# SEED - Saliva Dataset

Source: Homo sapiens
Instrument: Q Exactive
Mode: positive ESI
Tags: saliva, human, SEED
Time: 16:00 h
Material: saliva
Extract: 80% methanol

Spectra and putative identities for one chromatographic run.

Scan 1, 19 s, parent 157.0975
pk 56.966 1
pk 68.050 1
pk 70.066 2
pk 81.045 3 C4H5N2+ loss of C3H8O2
pk 82.053 2
pk 83.049 1
pk 83.061 2
pk 84.045 1
pk 85.077 1
pk 86.061 1
pk 95.061 24 C5H7N2+ loss of C2H6O2
pk 96.045 1
pk 96.063 2
pk 97.029 2
pk 97.076 1
pk 98.060 3 C5H8NO+ loss of C2H5NO
pk 109.076 12 C6H9N2+ loss of CH4O2
pk 110.072 13
pk 111.044 2
pk 111.056 6 C5H7N2O+ loss of C2H6O
pk 111.075 2
pk 112.040 3 C5H6NO2+ loss of C2H7N
pk 112.076 4 C6H10NO+ loss of CH3NO
pk 119.061 1
pk 121.076 14 C7H9N2+ loss of 2 H2O
pk 125.071 3 C6H9N2O+ loss of CH4O
pk 126.078 2
pk 138.056 3
pk 138.075 5
pk 138.092 1
pk 139.050 6
pk 139.087 60 C7H11N2O+ loss of H2O
pk 140.034 4
pk 140.071 2
pk 140.090 2
pk 157.097 100 precursor
-> C7H13N2O2+; most likely C7H12N2O2 as [M+H]+. No structure assigned.

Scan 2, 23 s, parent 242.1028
pk 55.055 8 C4H7+ loss of C7H9NO5
pk 69.034 7 C4H5O+ loss of C7H11NO4
pk 81.034 7 C5H5O+ loss of C6H11NO4
pk 83.050 6 C5H7O+ loss of C6H9NO4
pk 85.029 7 C4H5O2+ loss of C7H11NO3
pk 101.060 18 C5H9O2+ loss of C6H7NO3
pk 107.050 5 C7H7O+ loss of C4H9NO4
pk 111.045 5 C6H7O2+ loss of C5H9NO3
pk 114.037 6
pk 123.055 6
pk 124.040 23 C6H6NO2+ loss of C5H10O3
pk 125.024 24 C6H5O3+ loss of C5H11NO2
pk 125.071 5
pk 126.056 5 C6H8NO2+ loss of C5H8O3
pk 133.065 5 C9H9O+ loss of C2H7NO4
pk 134.060 7 C8H8NO+ loss of C3H8O4
pk 138.055 13 C7H8NO2+ loss of C4H8O3
pk 141.066 6
pk 142.050 5 C6H8NO3+ loss of C5H8O2
pk 150.055 6 C8H8NO2+ loss of C3H8O3
pk 152.071 32 C8H10NO2+ loss of C3H6O3
pk 164.071 6 C9H10NO2+ loss of C2H6O3
pk 167.118 9
pk 178.086 8 C10H12NO2+ loss of CH2O2 + H2O
pk 181.098 7
pk 182.081 9 C9H12NO3+ loss of C2H4O2
pk 193.097 5
pk 195.113 5
pk 206.081 12 C11H12NO3+ loss of 2 H2O
pk 207.114 7
pk 211.108 8
pk 223.108 14
pk 224.092 51 C11H14NO4+ loss of H2O
pk 225.092 6
pk 225.124 15
pk 242.102 100 precursor
-> C11H16NO5+; most likely C11H15NO5 as [M+H]+. No structure assigned.

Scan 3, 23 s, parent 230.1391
pk 55.055 4 C4H7+ loss of C7H13NO4
pk 69.034 5 C4H5O+ loss of C7H15NO3
pk 70.066 10 C4H8N+ loss of C7H12O4
pk 71.050 22 C4H7O+ loss of C7H13NO3
pk 81.034 4 C5H5O+ loss of C6H15NO3
pk 81.045 9
pk 83.049 4 C5H7O+ loss of C6H13NO3
pk 84.081 33 C5H10N+ loss of C6H10O4
pk 86.060 4 C4H8NO+ loss of C7H12O3
pk 98.060 4 C5H8NO+ loss of C6H12O3
pk 99.044 5 C5H7O2+ loss of C6H13NO2
pk 100.076 45 C5H10NO+ loss of C6H10O3
pk 101.060 20 C5H9O2+ loss of C6H11NO2
pk 112.076 45 C6H10NO+ loss of C5H10O3
pk 114.091 4 C6H12NO+ loss of C5H8O3
pk 115.063 4
pk 130.087 87 C6H12NO2+ loss of C5H8O2
pk 142.087 22 C7H12NO2+ loss of C4H8O2
pk 153.102 7
pk 168.102 3
pk 169.098 4
pk 170.118 3
pk 181.097 4
pk 184.133 6 C10H18NO2+ loss of CH2O2
pk 186.113 11 C9H16NO3+ loss of C2H4O
pk 193.098 6
pk 194.118 4 C11H16NO2+ loss of 2 H2O
pk 197.092 4
pk 211.108 9
pk 211.144 5
pk 212.093 8
pk 212.110 4
pk 212.129 16 C11H18NO3+ loss of H2O
pk 213.124 5
pk 213.160 4
pk 230.139 100 precursor
-> Ion formula C11H20NO4+; adduct and structure open.

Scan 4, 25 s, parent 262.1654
pk 59.050 4
pk 60.081 9 C3H10N+
pk 81.034 2
pk 83.050 4
pk 84.081 4 C5H10N+ loss of C7H14O5
pk 85.029 100 C4H5O2+ loss of C8H19NO3
pk 86.032 2
pk 86.097 6 C5H12N+ loss of C7H12O5
pk 101.060 6 C5H9O2+ loss of C7H15NO3
pk 103.039 5 C4H7O3+ loss of C8H17NO2
pk 112.076 2
pk 126.056 2
pk 127.039 5 C6H7O3+ loss of C6H17NO2
pk 144.102 5 C7H14NO2+ loss of C5H10O3
pk 145.050 17 C6H9O4+ loss of C6H15NO
pk 244.117 5
pk 262.165 66 precursor
-> [M+H]+ of CAR 5:0;O, C12H23NO5 (rule-based lipid annotation).

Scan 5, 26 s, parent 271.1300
pk 69.034 8 C4H5O+
pk 70.066 8 C4H8N+
pk 81.034 12 C5H5O+ loss of C7H14N2O4
pk 83.050 8 C5H7O+ loss of C7H12N2O4
pk 85.029 9 C4H5O2+ loss of C8H14N2O3
pk 95.050 6 C6H7O+ loss of C6H12N2O4
pk 96.045 11 C5H6NO+ loss of C7H13NO4
pk 97.029 12 C5H5O2+ loss of C7H14N2O3
pk 99.045 7 C5H7O2+ loss of C7H12N2O3
pk 101.060 10 C5H9O2+ loss of C7H10N2O3
pk 109.029 27 C6H5O2+ loss of C6H14N2O3
pk 111.045 8 C6H7O2+ loss of C6H12N2O3
pk 123.045 6 C7H7O2+ loss of C5H12N2O3
pk 125.024 20 C6H5O3+ loss of C6H14N2O2
pk 127.040 7 C6H7O3+ loss of C6H12N2O2
pk 127.087 6 C6H11N2O+ loss of C6H8O4
pk 136.076 6 C8H10NO+ loss of C4H9NO4
pk 137.024 6 C7H5O3+ loss of C5H14N2O2
pk 153.103 8 C8H13N2O+ loss of C4H6O4
pk 161.060 8 C10H9O2+ loss of C2H10N2O3
pk 165.067 8 C8H9N2O2+ loss of C4H10O3
pk 173.013 6
pk 175.087 9 C10H11N2O+ loss of C2H8O4
pk 177.102 7 C10H13N2O+ loss of C2H6O4
pk 189.055 12 C11H9O3+ loss of CH10N2O2
pk 193.098 7 C10H13N2O2+ loss of C2H6O3
pk 195.113 12 C10H15N2O2+ loss of C2H4O3
pk 203.082 13 C11H11N2O2+ loss of CH8O3
pk 217.099 7
pk 221.094 10 C11H13N2O3+ loss of CH6O2
pk 235.058 12
pk 235.108 14 C12H15N2O3+ loss of 2 H2O
pk 239.104 11 C11H15N2O4+ loss of CH4O
pk 253.120 44 C12H17N2O4+ loss of H2O
pk 253.155 7
pk 271.130 100 precursor
-> Ion formula C12H19N2O5+; adduct and structure open.

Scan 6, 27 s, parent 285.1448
pk 55.055 6 C4H7+
pk 70.066 4 C4H8N+
pk 83.050 2 C5H7O+
pk 84.081 2 C5H10N+
pk 97.029 3 C5H5O2+ loss of C8H16N2O3
pk 100.076 3 C5H10NO+ loss of C8H11NO4
pk 101.060 11 C5H9O2+ loss of C8H12N2O3
pk 110.072 3
pk 112.076 3 C6H10NO+ loss of C7H11NO4
pk 125.024 3 C6H5O3+ loss of C7H16N2O2
pk 125.070 3 C6H9N2O+ loss of C7H12O4
pk 126.055 2 C6H8NO2+ loss of C7H13NO3
pk 135.055 3 C7H7N2O+ loss of C6H14O4
pk 137.071 3 C7H9N2O+ loss of C6H12O4
pk 138.055 2 C7H8NO2+ loss of C6H13NO3
pk 140.071 3 C7H10NO2+ loss of C6H11NO3
pk 149.071 8 C8H9N2O+ loss of C5H12O4
pk 151.087 3 C8H11N2O+ loss of C5H10O4
pk 154.086 2 C8H12NO2+ loss of C5H9NO3
pk 155.082 3 C7H11N2O2+ loss of C6H10O3
pk 160.076 2 C10H10NO+ loss of C3H11NO4
pk 167.082 4 C8H11N2O2+ loss of C5H10O3
pk 167.117 2
pk 179.082 3 C9H11N2O2+ loss of C4H10O3
pk 189.008 6
pk 195.114 2 C10H15N2O2+ loss of C3H6O3
pk 209.129 6 C11H17N2O2+ loss of C2H4O3
pk 225.124 8 C11H17N2O3+ loss of C2H4O2
pk 249.124 8 C13H17N2O3+ loss of 2 H2O
pk 253.118 12 C12H17N2O4+ loss of CH4O
pk 266.102 2
pk 267.101 7
pk 267.134 30 C13H19N2O4+ loss of H2O
pk 267.170 3
pk 268.082 3
pk 285.145 100 precursor
-> C13H21N2O5+; most likely C13H20N2O5 as [M+H]+. No structure assigned.

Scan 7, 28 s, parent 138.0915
pk 55.018 1 C3H3O+ loss of C5H9N
pk 56.965 1
pk 65.039 1 C5H5+ loss of C3H7NO
pk 67.055 2 C5H7+ loss of C3H5NO
pk 68.050 1 C4H6N+ loss of C4H6O
pk 68.997 1
pk 69.034 2 C4H5O+ loss of C4H7N
pk 72.937 1
pk 79.055 1 C6H7+ loss of C2H5NO
pk 81.034 1 C5H5O+ loss of C3H7N
pk 81.070 1 C6H9+ loss of C2H3NO
pk 82.065 2 C5H8N+ loss of C3H4O
pk 83.049 2 C5H7O+ loss of C3H5N
pk 91.054 1 C7H7+ loss of CH5NO
pk 93.070 2 C7H9+ loss of CH3NO
pk 94.065 1 C6H8N+ loss of C2H4O
pk 95.049 1 C6H7O+ loss of C2H5N
pk 95.061 1
pk 96.045 3 C5H6NO+ loss of C3H6
pk 96.081 1 C6H10N+ loss of C2H2O
pk 97.029 1
pk 97.065 1 C6H9O+ loss of C2H3N
pk 97.076 1
pk 109.065 1 C7H9O+ loss of CH3N
pk 110.060 4 C6H8NO+ loss of C2H4
pk 110.097 2 C7H12N+ loss of CO
pk 111.044 4
pk 113.964 1
pk 114.971 1
pk 115.970 1
pk 120.081 2 C8H10N+ loss of H2O
pk 121.029 2
pk 121.040 1
pk 121.076 1
pk 128.035 4
pk 138.092 100 precursor
-> Ion formula C8H12NO+; adduct and structure open.

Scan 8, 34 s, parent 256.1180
pk 55.055 28 C4H7+
pk 59.050 5 C3H7O+ loss of C9H11NO4
pk 70.065 3
pk 83.049 12 C5H7O+ loss of C7H11NO4
pk 84.082 3
pk 85.028 3
pk 96.044 3
pk 101.060 49 C5H9O2+ loss of C7H9NO3
pk 111.044 3
pk 112.075 3
pk 124.040 93 C6H6NO2+ loss of C6H12O3
pk 130.051 2
pk 135.092 2
pk 136.076 3
pk 137.060 2
pk 137.071 4
pk 138.055 100 C7H8NO2+ loss of C5H10O3
pk 139.058 3
pk 139.087 2
pk 140.069 12
pk 155.081 3
pk 156.066 3
pk 177.054 3
pk 189.065 2
pk 192.103 2
pk 196.061 3
pk 196.116 2
pk 211.058 4
pk 221.128 3
pk 223.107 2
pk 224.093 4
pk 237.124 6
pk 238.070 3
pk 238.107 4
pk 239.141 3
pk 256.118 84 precursor
-> Tentative composition C12H18NO5+. Another ion of the same compound would help confirm this.

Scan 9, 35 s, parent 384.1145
pk 65.019 2
pk 70.066 11
pk 79.992 3
pk 93.902 2
pk 101.060 3
pk 136.062 6 C5H6N5+ protonated adenine
pk 162.078 10 C7H8N5+
pk 188.057 4
pk 206.068 6
pk 212.201 3
pk 234.063 10 C9H8N5O3+ loss of C5H10O5
pk 252.073 100 C9H10N5O4+ loss of C5H8O4
pk 353.393 3
pk 384.117 11 precursor
-> Neutral formula C14H17N5O8 ([M+H]+); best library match S-N6-succinyladenosine, SMILES O=C(O)CC(Nc1ncnc2c1ncn2C1OC(CO)C(O)C1O)C(=O)O. Belongs to Nucleosides, nucleotides, and analogues > Purine nucleosides.

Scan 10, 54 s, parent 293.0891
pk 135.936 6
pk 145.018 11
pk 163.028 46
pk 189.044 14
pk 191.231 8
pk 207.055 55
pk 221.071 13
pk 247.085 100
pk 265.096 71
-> Unassigned.

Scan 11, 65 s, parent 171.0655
pk 55.019 1
pk 55.055 1 C4H7+ loss of C4H4O4
pk 68.026 1
pk 71.049 1
pk 72.045 9
pk 80.050 1
pk 83.050 10 C5H7O+ loss of C3H4O3
pk 83.086 1
pk 85.029 1
pk 89.071 12
pk 89.940 1
pk 95.049 1
pk 97.029 1
pk 101.060 6 C5H9O2+ loss of C3H2O2
pk 107.950 1
pk 111.044 34 C6H7O2+ loss of C2H4O2
pk 112.076 7
pk 130.967 2
pk 139.039 3 C7H7O3+ loss of CH4O
pk 140.047 7 C7H8O3+•
pk 147.970 1
pk 148.977 8
pk 153.055 2 C8H9O3+ loss of H2O
pk 154.086 1
pk 171.066 100 precursor
-> C8H11O4+; most likely C8H10O4 as [M+H]+. No structure assigned.
Chance of each structure for C8H10O4 [M+H]+: COc1cc(O)cc(OC)c1O 0.06; 2,5-dimethoxybenzene-1,3-diol, COc1cc(O)c(OC)c(O)c1 0.04; 3,5-dimethoxybenzene-1,2-diol, COc1cc(O)c(O)c(OC)c1 0.04; other 0.86

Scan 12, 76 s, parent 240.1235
pk 69.070 7 C5H9+ loss of C7H9NO4
pk 73.029 4 C3H5O2+ loss of C9H13NO2
pk 84.960 4
pk 108.044 38 C6H6NO+ loss of C6H12O3
pk 126.055 34 C6H8NO2+ loss of C6H10O2
pk 235.843 4
pk 240.123 100 precursor
-> Ion formula C12H18NO4+; adduct and structure open.
